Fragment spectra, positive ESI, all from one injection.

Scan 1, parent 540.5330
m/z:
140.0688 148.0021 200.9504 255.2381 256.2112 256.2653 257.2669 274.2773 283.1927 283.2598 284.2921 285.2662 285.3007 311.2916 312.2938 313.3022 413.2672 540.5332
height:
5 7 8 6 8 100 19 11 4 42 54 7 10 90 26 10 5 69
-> Ion formula C34H70NO3+; adduct and structure open. Confidence 0.99. Elutes at 7.9 min.
Peak assignments: 256.2653 = C16H34NO+; 283.2598 = C18H35O2+; 284.2921 = C18H38NO+; 311.2916 = C20H39O2+; 540.5332 = C34H70NO3+ precursor

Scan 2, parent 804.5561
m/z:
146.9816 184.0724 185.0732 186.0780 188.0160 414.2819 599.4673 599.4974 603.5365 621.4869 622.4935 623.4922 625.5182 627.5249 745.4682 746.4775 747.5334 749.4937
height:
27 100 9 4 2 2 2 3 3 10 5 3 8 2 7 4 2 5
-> Lipid PC 38:7 (C46H78NO8P, [M+H]+); chains and positions are not fixed. Confidence 0.91. Elutes at 8.1 min.
Peak assignments: 184.0724 = C5H15NO4P+; 746.4775 = C42H69NO8P+ (C4H10 lost)

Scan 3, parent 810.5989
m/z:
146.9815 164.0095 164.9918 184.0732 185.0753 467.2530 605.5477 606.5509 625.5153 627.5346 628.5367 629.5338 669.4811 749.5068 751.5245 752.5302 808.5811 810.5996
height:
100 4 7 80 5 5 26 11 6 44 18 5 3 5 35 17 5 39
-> Ion formula C44H86NNaO8P+; adduct and structure open. Likely class: Glycerophospholipids. Confidence 0.95. Elutes at 8.7 min.
Peak assignments: 146.9815 = C2H5NaO4P+; 164.9918 = C2H7NaO5P+; 467.2530 = C23H41NaO6P+; 751.5245 = C41H77NaO8P+ (C3H9N lost); 810.5996 = C44H86NNaO8P+ precursor

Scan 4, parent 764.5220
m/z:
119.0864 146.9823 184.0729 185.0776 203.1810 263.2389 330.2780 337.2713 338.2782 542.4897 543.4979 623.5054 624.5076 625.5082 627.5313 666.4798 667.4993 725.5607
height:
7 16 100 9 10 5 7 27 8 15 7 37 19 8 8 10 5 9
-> Ion formula C43H75NO8P+; adduct and structure open. Likely class: Glycerophospholipids. Confidence 1.00. Elutes at 8.7 min.
Peak assignments: 119.0864 = C9H11+; 146.9823 = C4H4O4P+; 184.0729 = C5H15NO4P+; 203.1810 = C15H23+; 263.2389 = C18H31O+; 330.2780 = C22H36NO+; 337.2713 = C21H37O3+; 338.2782 = C17H41NO3P+; 623.5054 = C41H67O4+ (C2H8NO4P lost); 624.5076 = C37H71NO4P+ (C6H4O4 lost); 666.4798 = C38H69NO6P+ (C5H6O2 lost)

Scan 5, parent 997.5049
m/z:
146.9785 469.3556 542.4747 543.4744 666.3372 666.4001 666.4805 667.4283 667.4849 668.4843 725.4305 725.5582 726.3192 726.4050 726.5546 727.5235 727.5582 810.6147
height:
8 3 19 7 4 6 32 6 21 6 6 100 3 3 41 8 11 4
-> No annotation. Elutes at 8.8 min.

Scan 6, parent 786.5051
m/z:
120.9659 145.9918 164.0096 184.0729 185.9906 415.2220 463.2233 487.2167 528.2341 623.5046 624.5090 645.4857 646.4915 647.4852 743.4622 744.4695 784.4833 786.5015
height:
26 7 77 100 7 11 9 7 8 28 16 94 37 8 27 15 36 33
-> Ion formula C43H74NNaO8P+; adduct and structure open. Likely class: Glycerophospholipids. Confidence 0.98. Elutes at 9.5 min.
Peak assignments: 185.9906 = C4H6NNaO4P+; 743.4622 = C41H69NaO8P+ (C2H5N lost); 786.5015 = C43H74NNaO8P+ precursor

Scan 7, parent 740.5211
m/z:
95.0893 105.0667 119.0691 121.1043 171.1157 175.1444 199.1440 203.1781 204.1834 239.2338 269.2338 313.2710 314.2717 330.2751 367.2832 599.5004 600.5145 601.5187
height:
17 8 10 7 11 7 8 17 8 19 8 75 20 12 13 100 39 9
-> phosphatidylethanolamine; PE 36:4; C41H74NO8P; [M+H]+. Elutes at 9.5 min.
Peak assignments: 119.0691 = C5H11O3+; 171.1157 = C13H15+; 203.1781 = C15H23+; 239.2338 = C16H31O+; 313.2710 = C19H37O3+; 367.2832 = C22H39O4+; 599.5004 = C39H67O4+ (C2H8NO4P lost)

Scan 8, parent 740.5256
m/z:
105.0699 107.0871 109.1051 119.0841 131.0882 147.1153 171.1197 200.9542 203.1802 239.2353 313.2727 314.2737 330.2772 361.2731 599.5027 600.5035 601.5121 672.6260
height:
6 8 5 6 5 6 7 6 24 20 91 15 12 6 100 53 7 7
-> C41H75NO8P+; most likely C41H74NO8P as [M+H]+. No structure assigned. Likely class: Glycerophospholipids. Confidence 0.95. Elutes at 9.6 min.
Peak assignments: 105.0699 = C8H9+; 107.0871 = C8H11+; 119.0841 = C9H11+; 147.1153 = C11H15+; 203.1802 = C15H23+; 239.2353 = C16H31O+; 313.2727 = C19H37O3+; 330.2772 = C22H36NO+; 361.2731 = C23H37O3+; 599.5027 = C39H67O4+ (C2H8NO4P lost)

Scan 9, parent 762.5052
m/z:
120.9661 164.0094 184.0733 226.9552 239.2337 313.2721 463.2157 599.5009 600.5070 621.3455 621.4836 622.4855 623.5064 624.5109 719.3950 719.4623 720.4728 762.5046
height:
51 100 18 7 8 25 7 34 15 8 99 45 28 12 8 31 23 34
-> Ion formula C41H74NNaO8P+; adduct and structure open. Likely class: Glycerophospholipids. Confidence 0.94. Elutes at 10.1 min.
Peak assignments: 313.2721 = C19H37O3+; 621.3455 = C32H55NaO8P+ (C9H19N lost); 621.4836 = C39H66NaO4+ (C2H8NO4P lost); 719.4623 = C39H69NaO8P+ (C2H5N lost); 762.5046 = C41H74NNaO8P+ precursor

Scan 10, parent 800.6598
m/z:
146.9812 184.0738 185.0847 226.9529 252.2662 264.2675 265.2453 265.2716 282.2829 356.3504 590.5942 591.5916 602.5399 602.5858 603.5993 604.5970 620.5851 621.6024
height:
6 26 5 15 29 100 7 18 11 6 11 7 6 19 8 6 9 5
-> C46H90NO9+; most likely C46H89NO9 as [M+H]+. No structure assigned. Confidence 0.94. Elutes at 10.1 min.
Peak assignments: 184.0738 = C12H10NO+; 252.2662 = C17H34N+; 264.2675 = C18H34N+; 356.3504 = C22H46NO2+; 602.5399 = C35H72NO6+ (C11H18O3 lost); 602.5858 = C40H76NO2+ (C6H14O7 lost); 604.5970 = C40H78NO2+ (C6H12O7 lost)

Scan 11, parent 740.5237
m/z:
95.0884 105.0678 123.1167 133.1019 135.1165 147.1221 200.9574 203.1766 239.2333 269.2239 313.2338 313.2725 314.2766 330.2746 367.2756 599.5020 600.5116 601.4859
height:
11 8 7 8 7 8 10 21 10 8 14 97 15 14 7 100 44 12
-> [M+H]+ of PE 36:4, C41H74NO8P (rule-based lipid annotation). Elutes at 10.2 min.
Peak assignments: 123.1167 = C9H15+; 133.1019 = C10H13+; 135.1165 = C10H15+; 269.2239 = C20H29+; 313.2338 = C18H33O4+; 313.2725 = C19H37O3+; 599.5020 = C39H67O4+ (C2H8NO4P lost); 600.5116 = C35H71NO4P+ (C6H4O4 lost); 601.4859 = C38H65O5+ (C3H10NO3P lost)

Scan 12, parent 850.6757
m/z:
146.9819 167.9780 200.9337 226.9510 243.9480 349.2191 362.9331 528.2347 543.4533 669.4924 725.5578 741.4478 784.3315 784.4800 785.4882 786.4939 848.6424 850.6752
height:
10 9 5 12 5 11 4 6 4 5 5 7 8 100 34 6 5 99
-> Not annotated. Elutes at 10.8 min.

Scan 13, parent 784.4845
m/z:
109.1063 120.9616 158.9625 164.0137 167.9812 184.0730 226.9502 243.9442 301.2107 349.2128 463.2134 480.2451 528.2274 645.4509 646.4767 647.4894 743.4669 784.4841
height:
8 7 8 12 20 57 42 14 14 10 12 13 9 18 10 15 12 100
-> Precursor ion composition C45H71NO8P+; no structure assigned. Elutes at 11.3 min.
Peak assignments: 184.0730 = C5H15NO4P+; 480.2451 = C25H39NO6P+; 743.4669 = C43H68O8P+ (C2H3N lost); 784.4841 = C45H71NO8P+ precursor

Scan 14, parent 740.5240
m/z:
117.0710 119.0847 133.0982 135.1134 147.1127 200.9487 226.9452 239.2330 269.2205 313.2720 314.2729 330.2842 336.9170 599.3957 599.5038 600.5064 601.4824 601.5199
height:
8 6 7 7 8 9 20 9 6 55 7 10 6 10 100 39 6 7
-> Level 3: PE 36:4 | C41H74NO8P | [M+H]+. Sum composition; the individual chains are not resolved. Elutes at 12.1 min.
Peak assignments: 117.0710 = C9H9+; 119.0847 = C9H11+; 313.2720 = C19H37O3+; 599.5038 = C39H67O4+ (C2H8NO4P lost); 601.4824 = C38H65O5+ (C3H10NO3P lost); 601.5199 = C39H69O4+ (C2H6NO4P lost)

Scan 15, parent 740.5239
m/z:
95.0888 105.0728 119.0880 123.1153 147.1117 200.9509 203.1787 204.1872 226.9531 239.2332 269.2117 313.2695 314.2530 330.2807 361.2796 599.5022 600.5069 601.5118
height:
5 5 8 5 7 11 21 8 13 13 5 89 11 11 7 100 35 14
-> Level 3: PE 36:4 | C41H74NO8P | [M+H]+. Elutes at 12.1 min.
Peak assignments: 123.1153 = C9H15+; 203.1787 = C15H23+; 269.2117 = C16H29O3+; 330.2807 = C22H36NO+; 599.5022 = C39H67O4+ (C2H8NO4P lost)

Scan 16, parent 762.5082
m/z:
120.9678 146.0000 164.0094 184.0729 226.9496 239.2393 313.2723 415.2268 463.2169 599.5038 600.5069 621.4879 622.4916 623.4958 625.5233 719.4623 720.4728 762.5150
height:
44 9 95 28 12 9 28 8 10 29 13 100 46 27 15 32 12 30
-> Ion formula C41H74NNaO8P+; adduct and structure open. Confidence 0.95. Elutes at 12.1 min.
Peak assignments: 120.9678 = C2H2O4P+; 146.0000 = C4H5NO3P+; 239.2393 = C16H31O+; 313.2723 = C19H37O3+; 719.4623 = C39H69NaO8P+ (C2H5N lost)

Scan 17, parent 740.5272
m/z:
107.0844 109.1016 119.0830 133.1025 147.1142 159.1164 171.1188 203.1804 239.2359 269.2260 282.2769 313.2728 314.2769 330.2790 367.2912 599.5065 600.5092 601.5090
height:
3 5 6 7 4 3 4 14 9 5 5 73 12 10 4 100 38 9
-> C41H75NO8P+; most likely C41H74NO8P as [M+H]+. No structure assigned. Likely class: Glycerophospholipids. Confidence 0.97. Elutes at 12.2 min.
Peak assignments: 109.1016 = C8H13+; 133.1025 = C10H13+; 203.1804 = C15H23+; 239.2359 = C16H31O+; 269.2260 = C20H29+; 282.2769 = C18H36NO+; 313.2728 = C19H37O3+; 330.2790 = C22H36NO+; 599.5065 = C39H67O4+ (C2H8NO4P lost)

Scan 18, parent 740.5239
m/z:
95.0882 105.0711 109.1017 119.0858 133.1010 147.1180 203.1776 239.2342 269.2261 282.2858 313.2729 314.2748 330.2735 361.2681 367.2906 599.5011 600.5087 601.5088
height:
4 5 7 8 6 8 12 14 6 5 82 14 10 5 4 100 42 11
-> phosphatidylethanolamine; PE 36:4; C41H74NO8P; [M+H]+. Elutes at 12.2 min.
Peak assignments: 105.0711 = C8H9+; 109.1017 = C8H13+; 119.0858 = C9H11+; 133.1010 = C10H13+; 147.1180 = C11H15+; 203.1776 = C15H23+; 239.2342 = C16H31O+; 269.2261 = C20H29+; 313.2729 = C19H37O3+; 599.5011 = C39H67O4+ (C2H8NO4P lost); 600.5087 = C35H71NO4P+ (C6H4O4 lost)

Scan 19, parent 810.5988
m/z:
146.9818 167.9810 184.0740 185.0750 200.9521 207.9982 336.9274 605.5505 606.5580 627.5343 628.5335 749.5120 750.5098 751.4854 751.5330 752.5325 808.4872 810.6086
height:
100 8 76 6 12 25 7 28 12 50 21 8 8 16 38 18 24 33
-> Ion formula C44H86NNaO8P+; adduct and structure open. Confidence 0.95. Elutes at 12.2 min.
Peak assignments: 146.9818 = C2H5NaO4P+; 167.9810 = C4H4NNaO3P+

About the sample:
Source given for the study: animalia
Mass spectrometer: maXis
Preparation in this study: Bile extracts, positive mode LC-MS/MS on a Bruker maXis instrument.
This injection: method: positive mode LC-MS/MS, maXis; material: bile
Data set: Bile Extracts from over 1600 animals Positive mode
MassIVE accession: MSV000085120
